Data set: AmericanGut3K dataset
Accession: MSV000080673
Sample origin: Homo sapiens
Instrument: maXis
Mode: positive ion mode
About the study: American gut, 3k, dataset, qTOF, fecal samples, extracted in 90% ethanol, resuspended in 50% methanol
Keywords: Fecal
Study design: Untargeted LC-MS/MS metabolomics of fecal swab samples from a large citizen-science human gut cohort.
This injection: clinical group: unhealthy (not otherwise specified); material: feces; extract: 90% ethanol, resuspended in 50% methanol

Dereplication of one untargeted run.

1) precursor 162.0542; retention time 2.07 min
VS [50-100%]: m/z 162.0535 [precursor]
S [15-50%]: m/z 144.0431 [C9H6NO+ loss of H2O]
M [4-15%]: m/z 116.0489 [C8H6N+ loss of CH2O2]
W [0-4%]: m/z 115.9633	134.0610	140.1046	145.0539
Interpretation: The ion is C9H8NO2+. Likely class: Quinolines and derivatives. May be an in-source fragment.

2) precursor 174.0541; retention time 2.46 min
VS [50-100%]: m/z 146.0587 [C9H8NO+ loss of CO]
M [4-15%]: m/z 128.0482 [C9H6N+ loss of CH2O2]	174.0555 [precursor]	132.0431 [C8H6NO+ loss of C2H2O]	112.0396	134.8734	147.0594	150.0817
Interpretation: The ion is C10H8NO2+.

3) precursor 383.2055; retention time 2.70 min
VS [50-100%]: m/z 347.1837 [C20H27O5+ loss of 2 H2O]	365.1967	329.1745 [C20H25O4+ loss of 3 H2O]	383.2053 [precursor]
S [15-50%]: m/z 283.1676 [C19H23O2+ loss of CH8O5]	301.1773 [C19H25O3+ loss of CH6O4]	311.1614 [C20H23O3+ loss of H8O4]	348.1879	366.1965	337.1995 [C19H29O5+ loss of CH2O2]	257.1895 [C18H25O+ loss of C2H6O6]	265.1556	153.0884	319.1954	284.1712	209.1304 [C16H17+ loss of C4H14O7]	247.1430	255.1759
M [4-15%]: m/z 165.0888	107.0847 [C8H11+]	137.0956 [C9H13O+]	181.1018
Interpretation: C20H31O7+; most likely C20H30O7 as [M+H]+. No structure assigned.

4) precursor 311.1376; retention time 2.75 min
VS [50-100%]: m/z 294.1108 [C18H16NO3+ loss of NH3]	130.0644 [C9H8N+ loss of C9H11NO3]	234.0899 [C16H12NO+ loss of C2H7NO2]
S [15-50%]: m/z 188.0687 [C11H10NO2+ loss of C7H9NO]	107.0483 [C7H7O+]	205.0971 [C11H13N2O2+ loss of C7H6O]	311.1378 [precursor]	295.1148
M [4-15%]: m/z 235.0935	206.0961 [C15H12N+ loss of C3H7NO3]	131.0675	248.1039	159.0920	146.0575	200.0652	233.0841	216.0803 [C16H10N+ loss of C2H9NO3]	189.0762	144.0788	236.1050 [C16H14NO+ loss of C2H5NO2]
Interpretation: The ion is C18H19N2O3+.

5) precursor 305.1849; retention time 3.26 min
VS [50-100%]: m/z 180.1014 [C10H14NO2+ loss of C7H11NO]
S [15-50%]: m/z 305.1854 [precursor]	166.0870
M [4-15%]: m/z 245.1627 [C15H21N2O+ loss of C2H4O2]	124.0751 [C7H10NO+ loss of C10H15NO2]	120.0802 [C8H10N+ loss of C9H15NO3]	138.0919	168.1028	121.0872	181.1075	108.0804 [C7H10N+ loss of C10H15NO3]
Interpretation: The ion is C17H25N2O3+.

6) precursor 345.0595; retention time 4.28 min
VS [50-100%]: m/z 345.0596 [precursor]	330.0360 [C16H10O8+•]
M [4-15%]: m/z 331.0427 [C16H11O8+ loss of CH2]	302.0384	329.0264 [C16H9O8+ loss of CH4]	256.0352	257.0428 [C14H9O5+ loss of C3H4O3]	137.0247
W [0-4%]: m/z 285.1336	216.0375	332.0421	121.1004
Interpretation: C17H13O8+; most likely C17H12O8 as [M+H]+. No structure assigned. Likely class: Flavonoids.
Possible structures for C17H12O8 [M+H]+ (probability): 5,3',4'-Trihydroxy-3-methoxy-6,7-methylenedioxyflavone, COc1c(-c2ccc(O)c(O)c2)oc2cc3c(c(O)c2c1=O)OCO3 (48%) | Wharangin, COc1c(-c2ccc(O)c(O)c2)oc2c3c(cc(O)c2c1=O)OCO3 (6%) | something else (46%)

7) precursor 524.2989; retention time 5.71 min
VS [50-100%]: m/z 339.2882 [C21H39O3+ loss of C3H8NO6P]
S [15-50%]: m/z 405.2232	199.1667	419.2555 [C21H40O6P+ loss of C3H7NO3]	173.0185	463.2640	265.2538	524.2983 [precursor]
M [4-15%]: m/z 522.3486	119.0864	340.2971	147.1139	133.1011 [C10H13+]	489.3418	437.2642 [C21H42O7P+ loss of C3H5NO2]	155.0112	465.2888	88.0411	411.1614	407.3329 [C22H47O6+ loss of C2NO3P]	521.2789	149.1395
Interpretation: The ion is C24H47NO9P+. Likely class: Glycerophospholipids.

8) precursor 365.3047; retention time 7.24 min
VS [50-100%]: m/z 95.0860 [C7H11+]	109.1008 [C8H13+]	305.2811 [C21H37O+ loss of C2H4O2]	121.1007 [C9H13+]	135.1148
S [15-50%]: m/z 287.2733 [C21H35+ loss of C2H6O3]	81.0704 [C6H9+]	93.0698 [C7H9+]	161.1328 [C12H17+]	133.0995 [C10H13+]	147.1162 [C11H15+]	123.1186	306.2871	191.1776 [C14H23+ loss of C9H18O3]	79.0522	175.1474 [C13H19+ loss of C10H22O3]	189.1627 [C14H21+ loss of C9H20O3]	83.0494 [C5H7O+]	149.1254
M [4-15%]: m/z 107.0853 [C8H11+]	111.0798 [C7H11O+]	111.1142
Interpretation: The ion is C23H41O3+.
Possible structures (probability): [(12Z,15Z)-4-oxohenicosa-12,15-dienyl] acetate, CCCCCC=CCC=CCCCCCCCC(=O)CCCOC(C)=O as [M+H]+ (5%) | [(E,2S)-2-hydroxy-4-oxohenicos-12-enyl] acetate, CCCCCCCCC=CCCCCCCCC(=O)CC(O)COC(C)=O as [M+H-H2O]+ (5%) | something else (90%)

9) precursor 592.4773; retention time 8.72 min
VS [50-100%]: m/z 255.2309 [C16H31O2+]	171.1359
S [15-50%]: m/z 592.4828	227.1993 [C14H27O2+]	199.1682 [C12H23O2+]	256.2352
M [4-15%]: m/z 172.1433	117.0914 [C6H13O2+]	310.3110 [C20H40NO+]	228.2039	311.2926 [C20H39O2+]	175.1302	575.4597	117.0541 [C5H9O3+]	133.0837
Interpretation: C32H66NO8+; most likely C32H62O8 as [M+NH4]+. No structure assigned.
Possible structures for C32H62O8 [M+NH4]+ (probability): CCCCCCCCCCCCCC(=O)OCCOCCOCCOCCOCCOC(=O)CCCCCCC (in silico) (20%) | CCCCCCCCCCCC(=O)OCCOCCOCCOCCOCCOC(=O)CCCCCCCCC (4%) | something else (76%)

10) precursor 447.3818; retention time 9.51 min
VS [50-100%]: m/z 447.3829 [precursor]	165.0902 [C10H13O2+]	445.2393	135.0791 [C9H11O+]
S [15-50%]: m/z 163.0748 [C10H11O2+]	166.0968	255.2299 [C16H31O2+ loss of C13H20O]	429.3706 [C29H49O2+ loss of H2O]	430.3736	139.0754 [C8H11O2+]
M [4-15%]: m/z 191.1087	399.2112	181.0827	445.3429	173.0939	148.1091	111.0795 [C7H11O+]	153.0883	204.0933	193.0737	277.2148 [C18H29O2+ loss of C11H22O]	149.0927
Interpretation: The ion is C29H51O3+. Likely class: Prenol lipids.
Possible structures for C29H50O3 [M+H]+ (probability): Tocopherylquinone, CC1=C(C)C(=O)C(CCC(C)(O)CCCC(C)CCCC(C)CCCC(C)C)=C(C)C1=O (33%) | Cc1c(O)c(C)c2c(c1CO)OC(C)(CCCC(C)CCCC(C)CCCC(C)C)CC2 (12%) | Cc1c(C)c2c(c(C)c1O)CCC(C)(CCCC(C)CCCC(C)CCCC(C)(C)O)O2 (7%) | Cc1c(C)c2c(c(C)c1O)CCC(C)(CCCC(C)CCCC(C)CCC(O)C(C)C)O2 (7%) | Cc1c(C)c2c(c(C)c1O)CCC(C)(CCCC(C)CC(O)CC(C)CCCC(C)C)O2 (6%) | something else (35%)

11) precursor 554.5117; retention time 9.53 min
VS [50-100%]: m/z 264.2674 [C18H34N+]	312.2527 [C18H34NO3+]	536.5008 [C34H66NO3+ loss of H2O]
S [15-50%]: m/z 252.2673 [C17H34N+]	330.2644 [C18H36NO4+]	537.5106	538.5157	237.2210 [C16H29O+]
M [4-15%]: m/z 97.1010 [C7H13+]	313.2560	265.2712	331.2682	518.4868	284.2710	76.0389 [C2H6NO2+]	254.2793	149.1355	506.4882 [C33H64NO2+ loss of CH4O2]	314.2568	87.0411	283.2882	326.2709
Interpretation: C34H68NO4+; most likely C34H67NO4 as [M+H]+. No structure assigned. Likely class: Sphingolipids.
